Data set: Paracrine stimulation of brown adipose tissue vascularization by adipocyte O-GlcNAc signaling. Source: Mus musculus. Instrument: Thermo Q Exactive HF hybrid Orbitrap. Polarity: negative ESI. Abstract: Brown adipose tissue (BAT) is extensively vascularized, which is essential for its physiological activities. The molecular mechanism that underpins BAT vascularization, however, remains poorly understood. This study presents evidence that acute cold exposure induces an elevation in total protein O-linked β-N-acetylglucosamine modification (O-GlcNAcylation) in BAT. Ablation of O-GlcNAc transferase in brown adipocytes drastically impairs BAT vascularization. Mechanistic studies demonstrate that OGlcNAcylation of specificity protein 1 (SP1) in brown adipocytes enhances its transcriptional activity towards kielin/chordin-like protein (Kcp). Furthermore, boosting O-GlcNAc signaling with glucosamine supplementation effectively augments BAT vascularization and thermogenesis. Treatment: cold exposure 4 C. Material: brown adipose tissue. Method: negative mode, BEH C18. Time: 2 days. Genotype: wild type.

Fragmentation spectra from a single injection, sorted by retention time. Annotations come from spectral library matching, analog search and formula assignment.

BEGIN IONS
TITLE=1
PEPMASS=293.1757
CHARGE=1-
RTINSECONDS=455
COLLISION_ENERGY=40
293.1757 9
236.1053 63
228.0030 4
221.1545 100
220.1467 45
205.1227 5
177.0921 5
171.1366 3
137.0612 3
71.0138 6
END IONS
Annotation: Not annotated.

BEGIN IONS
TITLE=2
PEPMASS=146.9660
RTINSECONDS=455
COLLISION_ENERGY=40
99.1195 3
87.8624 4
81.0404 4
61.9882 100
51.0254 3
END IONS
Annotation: Unassigned.

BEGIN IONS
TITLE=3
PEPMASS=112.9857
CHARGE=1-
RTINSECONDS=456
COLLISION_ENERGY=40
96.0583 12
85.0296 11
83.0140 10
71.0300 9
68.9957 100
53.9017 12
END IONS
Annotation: Likely formula C2HF3O2 ([M-H]-, ion C2F3O2-). Likely class: Carboxylic acids and derivatives.
Peak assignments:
- 68.9957 CF3-
Ranked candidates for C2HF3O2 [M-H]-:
- 50% Trifluoroacetic acid, O=C(O)C(F)(F)F
- 10% 2,2-difluoro-2-hydroxyacetyl fluoride, O=C(F)C(O)(F)F
- 5% 3,3,4-trifluorodioxetane, FC1OOC1(F)F
- 35% none of these

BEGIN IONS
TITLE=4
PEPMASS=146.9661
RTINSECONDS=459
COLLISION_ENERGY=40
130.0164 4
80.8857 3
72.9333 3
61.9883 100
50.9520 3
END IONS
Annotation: Unknown.

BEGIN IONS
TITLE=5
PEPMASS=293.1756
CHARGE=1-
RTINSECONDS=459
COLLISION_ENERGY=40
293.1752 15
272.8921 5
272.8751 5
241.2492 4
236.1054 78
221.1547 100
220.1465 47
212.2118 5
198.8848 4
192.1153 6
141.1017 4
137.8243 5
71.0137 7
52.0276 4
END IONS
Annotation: No confident match or formula.

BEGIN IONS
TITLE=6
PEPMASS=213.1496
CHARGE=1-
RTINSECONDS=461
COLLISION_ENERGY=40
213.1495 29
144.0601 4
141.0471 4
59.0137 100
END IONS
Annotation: The ion is C12H21O3-.
Peak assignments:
- 59.0137 C2H3O2-
- 213.1495 precursor

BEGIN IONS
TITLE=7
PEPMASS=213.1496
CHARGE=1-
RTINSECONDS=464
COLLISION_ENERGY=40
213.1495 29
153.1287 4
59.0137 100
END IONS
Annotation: The ion is C12H21O3-.
Peak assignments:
- 59.0137 C2H3O2-
- 153.1287 C10H17O-
- 213.1495 precursor

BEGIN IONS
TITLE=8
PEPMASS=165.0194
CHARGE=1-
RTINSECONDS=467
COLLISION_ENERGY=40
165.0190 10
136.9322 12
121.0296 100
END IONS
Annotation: Likely formula C8H6O4 ([M-H]-, ion C8H5O4-).
Peak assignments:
- 121.0296 C7H5O2-
- 165.0190 precursor
Ranked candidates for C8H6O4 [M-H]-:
- 47% Terephthalic acid, O=C(O)c1ccc(C(=O)O)cc1
- 53% none of these

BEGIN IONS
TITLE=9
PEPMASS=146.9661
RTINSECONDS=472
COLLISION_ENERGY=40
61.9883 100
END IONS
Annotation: Not annotated.

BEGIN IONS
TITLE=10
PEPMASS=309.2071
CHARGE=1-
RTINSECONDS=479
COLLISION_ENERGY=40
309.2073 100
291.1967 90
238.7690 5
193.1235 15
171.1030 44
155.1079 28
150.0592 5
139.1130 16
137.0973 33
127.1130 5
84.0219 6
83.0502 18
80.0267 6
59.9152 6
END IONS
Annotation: The ion is C18H29O4-.
Peak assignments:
- 83.0502 C5H7O-
- 127.1130 C8H15O-
- 137.0973 C9H13O-
- 139.1130 C9H15O-
- 155.1079 C9H15O2-
- 171.1030 C9H15O3-
- 193.1235 C12H17O2-
- 291.1967 C18H27O3-
- 309.2073 precursor

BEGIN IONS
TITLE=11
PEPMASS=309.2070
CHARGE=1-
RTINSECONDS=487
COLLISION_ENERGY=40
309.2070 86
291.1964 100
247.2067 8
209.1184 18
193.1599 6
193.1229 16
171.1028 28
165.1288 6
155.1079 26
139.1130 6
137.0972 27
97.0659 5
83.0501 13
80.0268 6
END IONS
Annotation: The ion is C18H29O4-.
Peak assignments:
- 83.0501 C5H7O-
- 97.0659 C6H9O-
- 137.0972 C9H13O-
- 139.1130 C9H15O-
- 155.1079 C9H15O2-
- 165.1288 C11H17O-
- 171.1028 C9H15O3-
- 193.1229 C12H17O2-
- 193.1599 C13H21O-
- 209.1184 C12H17O3-
- 247.2067 C17H27O-
- 291.1964 C18H27O3-
- 309.2070 precursor

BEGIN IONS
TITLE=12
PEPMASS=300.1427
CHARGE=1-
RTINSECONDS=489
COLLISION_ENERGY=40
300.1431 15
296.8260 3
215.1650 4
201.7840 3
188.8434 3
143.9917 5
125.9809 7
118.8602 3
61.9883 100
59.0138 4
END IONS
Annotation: Unassigned.

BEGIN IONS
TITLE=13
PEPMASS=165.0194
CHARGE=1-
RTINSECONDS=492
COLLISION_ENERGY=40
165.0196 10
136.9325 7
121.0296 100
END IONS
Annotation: Likely formula C8H6O4 ([M-H]-, ion C8H5O4-).
Peak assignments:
- 121.0296 C7H5O2-
- 165.0196 precursor
Ranked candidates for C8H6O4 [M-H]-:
- 34% Terephthalic acid, O=C(O)c1ccc(C(=O)O)cc1
- 66% none of these

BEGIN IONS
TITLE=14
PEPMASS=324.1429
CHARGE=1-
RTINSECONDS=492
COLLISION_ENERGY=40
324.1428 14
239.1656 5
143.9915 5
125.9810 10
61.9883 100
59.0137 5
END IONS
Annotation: No annotation.

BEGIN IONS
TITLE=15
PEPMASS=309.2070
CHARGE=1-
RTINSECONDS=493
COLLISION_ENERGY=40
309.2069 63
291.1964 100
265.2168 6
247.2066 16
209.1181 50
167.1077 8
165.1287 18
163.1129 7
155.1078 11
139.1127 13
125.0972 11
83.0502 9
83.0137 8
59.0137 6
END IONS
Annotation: Likely formula C18H30O4 ([M-H]-, ion C18H29O4-). Likely class: Fatty Acyls.
Peak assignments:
- 59.0137 C2H3O2-
- 83.0137 C4H3O2-
- 83.0502 C5H7O-
- 125.0972 C8H13O-
- 139.1127 C9H15O-
- 155.1078 C9H15O2-
- 163.1129 C11H15O-
- 165.1287 C11H17O-
- 167.1077 C10H15O2-
- 209.1181 C12H17O3-
- 247.2066 C17H27O-
- 265.2168 C17H29O2-
- 291.1964 C18H27O3-
- 309.2069 precursor

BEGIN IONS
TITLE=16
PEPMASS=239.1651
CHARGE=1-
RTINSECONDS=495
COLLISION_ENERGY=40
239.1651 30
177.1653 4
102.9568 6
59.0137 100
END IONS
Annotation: The ion is C14H23O3-.
Peak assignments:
- 59.0137 C2H3O2-
- 239.1651 precursor

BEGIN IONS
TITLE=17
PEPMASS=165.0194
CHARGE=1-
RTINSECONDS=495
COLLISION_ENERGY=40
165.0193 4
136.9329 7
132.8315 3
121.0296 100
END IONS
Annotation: Likely formula C8H6O4 ([M-H]-, ion C8H5O4-).
Peak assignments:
- 121.0296 C7H5O2-
- 165.0193 precursor
Ranked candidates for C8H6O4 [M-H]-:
- 34% Terephthalic acid, O=C(O)c1ccc(C(=O)O)cc1
- 66% none of these

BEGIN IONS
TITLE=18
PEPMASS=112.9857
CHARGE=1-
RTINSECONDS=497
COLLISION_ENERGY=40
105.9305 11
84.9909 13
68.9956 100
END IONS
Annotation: Likely formula C2HF3O2 ([M-H]-, ion C2F3O2-). Likely class: Carboxylic acids and derivatives.
Peak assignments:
- 68.9956 CF3-
- 84.9909 CF3O-
Ranked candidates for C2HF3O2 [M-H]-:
- 45% Trifluoroacetic acid, O=C(O)C(F)(F)F
- 18% 2,2-difluoro-2-hydroxyacetyl fluoride, O=C(F)C(O)(F)F
- 4% difluoromethyl carbonofluoridate, O=C(F)OC(F)F
- 33% none of these

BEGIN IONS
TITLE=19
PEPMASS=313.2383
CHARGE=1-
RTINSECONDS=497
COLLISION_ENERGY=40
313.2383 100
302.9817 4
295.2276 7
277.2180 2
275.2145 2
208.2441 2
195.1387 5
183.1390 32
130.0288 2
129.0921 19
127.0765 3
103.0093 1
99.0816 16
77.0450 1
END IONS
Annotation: Lipid FA 18:1;O2 (C18H34O4, [M-H]-), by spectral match. Class: fatty acid.
Peak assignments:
- 99.0816 C6H11O-
- 127.0765 C7H11O2-
- 129.0921 C7H13O2-
- 183.1390 C11H19O2-
- 195.1387 C12H19O2-
- 277.2180 C18H29O2-
- 295.2276 C18H31O3-
- 313.2383 precursor

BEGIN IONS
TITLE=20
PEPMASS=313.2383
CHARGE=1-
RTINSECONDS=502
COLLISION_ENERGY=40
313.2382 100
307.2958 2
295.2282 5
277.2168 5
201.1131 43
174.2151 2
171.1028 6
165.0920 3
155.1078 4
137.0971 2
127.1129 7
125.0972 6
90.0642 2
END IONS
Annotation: Lipid FA 18:1;O2 (C18H34O4, [M-H]-), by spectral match. Class: fatty acid.
Peak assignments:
- 125.0972 C8H13O-
- 127.1129 C8H15O-
- 155.1078 C9H15O2-
- 165.0920 C10H13O2-
- 171.1028 C9H15O3-
- 201.1131 C10H17O4-
- 277.2168 C18H29O2-
- 295.2282 C18H31O3-
- 313.2382 precursor

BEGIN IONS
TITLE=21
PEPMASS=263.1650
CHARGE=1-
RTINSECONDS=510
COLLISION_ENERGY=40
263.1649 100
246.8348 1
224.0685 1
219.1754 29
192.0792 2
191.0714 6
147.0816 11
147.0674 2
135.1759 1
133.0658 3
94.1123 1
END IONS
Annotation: Likely formula C16H24O3 ([M-H]-, ion C16H23O3-). Likely class: Benzene and substituted derivatives.
Peak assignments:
- 133.0658 C9H9O-
- 147.0816 C10H11O-
- 191.0714 C11H11O3-
- 219.1754 C15H23O-
- 263.1649 precursor
Ranked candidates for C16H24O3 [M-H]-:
- 13% Cc1cc(C(C)(C)CC(C)(C)C)cc(C(=O)O)c1O
- 87% none of these

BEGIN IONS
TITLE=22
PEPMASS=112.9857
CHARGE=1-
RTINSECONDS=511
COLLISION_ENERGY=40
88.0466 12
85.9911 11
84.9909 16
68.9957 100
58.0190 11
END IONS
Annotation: Likely formula C2HF3O2 ([M-H]-, ion C2F3O2-). Likely class: Carboxylic acids and derivatives.
Peak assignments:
- 68.9957 CF3-
- 84.9909 CF3O-
Ranked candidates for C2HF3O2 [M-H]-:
- 41% Trifluoroacetic acid, O=C(O)C(F)(F)F
- 20% 2,2-difluoro-2-hydroxyacetyl fluoride, O=C(F)C(O)(F)F
- 39% none of these

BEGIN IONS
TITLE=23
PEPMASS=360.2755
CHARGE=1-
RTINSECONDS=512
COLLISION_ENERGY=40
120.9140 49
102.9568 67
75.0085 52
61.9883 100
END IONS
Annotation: The ion is C19H38NO5-.
Peak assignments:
- 75.0085 C2H3O3-

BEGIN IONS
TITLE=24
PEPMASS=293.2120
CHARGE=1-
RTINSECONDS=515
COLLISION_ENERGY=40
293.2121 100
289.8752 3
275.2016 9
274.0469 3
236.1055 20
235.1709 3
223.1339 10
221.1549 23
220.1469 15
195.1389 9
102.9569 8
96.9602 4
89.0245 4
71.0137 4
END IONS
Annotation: Likely formula C18H30O3 ([M-H]-, ion C18H29O3-).
Peak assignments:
- 71.0137 C3H3O2-
- 89.0245 C3H5O3-
- 195.1389 C12H19O2-
- 220.1469 C14H20O2-•
- 221.1549 C14H21O2-
- 223.1339 C13H19O3-
- 235.1709 C15H23O2-
- 275.2016 C18H27O2-
- 293.2121 precursor

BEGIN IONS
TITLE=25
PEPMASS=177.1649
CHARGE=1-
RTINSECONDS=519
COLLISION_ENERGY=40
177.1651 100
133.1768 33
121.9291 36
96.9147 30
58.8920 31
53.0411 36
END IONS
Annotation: No confident match or formula.

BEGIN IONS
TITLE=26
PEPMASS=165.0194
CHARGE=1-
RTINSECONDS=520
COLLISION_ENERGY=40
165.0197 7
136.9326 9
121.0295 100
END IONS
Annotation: Likely formula C8H6O4 ([M-H]-, ion C8H5O4-).
Peak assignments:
- 121.0295 C7H5O2-
- 165.0197 precursor
Ranked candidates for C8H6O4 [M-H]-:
- 47% Terephthalic acid, O=C(O)c1ccc(C(=O)O)cc1
- 53% none of these

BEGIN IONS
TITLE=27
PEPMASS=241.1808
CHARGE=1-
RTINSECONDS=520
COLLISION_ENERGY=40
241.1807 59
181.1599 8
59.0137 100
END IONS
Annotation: Likely formula C14H26O3 ([M-H]-, ion C14H25O3-).
Peak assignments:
- 59.0137 C2H3O2-
- 181.1599 C12H21O-
- 241.1807 precursor

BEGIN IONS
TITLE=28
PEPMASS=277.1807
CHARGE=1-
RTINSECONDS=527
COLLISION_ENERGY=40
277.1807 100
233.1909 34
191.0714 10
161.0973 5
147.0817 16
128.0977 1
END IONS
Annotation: Likely formula C17H26O3 ([M-H]-, ion C17H25O3-). Likely class: Benzene and substituted derivatives.
Peak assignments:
- 147.0817 C10H11O-
- 161.0973 C11H13O-
- 191.0714 C11H11O3-
- 233.1909 C16H25O-
- 277.1807 precursor

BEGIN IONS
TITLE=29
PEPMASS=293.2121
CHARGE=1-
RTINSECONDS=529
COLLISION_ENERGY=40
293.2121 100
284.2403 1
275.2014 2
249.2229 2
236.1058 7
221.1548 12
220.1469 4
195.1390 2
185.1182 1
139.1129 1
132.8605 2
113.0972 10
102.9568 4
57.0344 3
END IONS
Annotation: Likely formula C18H30O3 ([M-H]-, ion C18H29O3-).
Peak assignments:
- 57.0344 C3H5O-
- 113.0972 C7H13O-
- 139.1129 C9H15O-
- 185.1182 C10H17O3-
- 195.1390 C12H19O2-
- 220.1469 C14H20O2-•
- 221.1548 C14H21O2-
- 249.2229 C17H29O-
- 275.2014 C18H27O2-
- 293.2121 precursor

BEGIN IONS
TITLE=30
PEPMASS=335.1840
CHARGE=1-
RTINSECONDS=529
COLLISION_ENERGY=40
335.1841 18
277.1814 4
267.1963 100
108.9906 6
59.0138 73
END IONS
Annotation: Unknown.
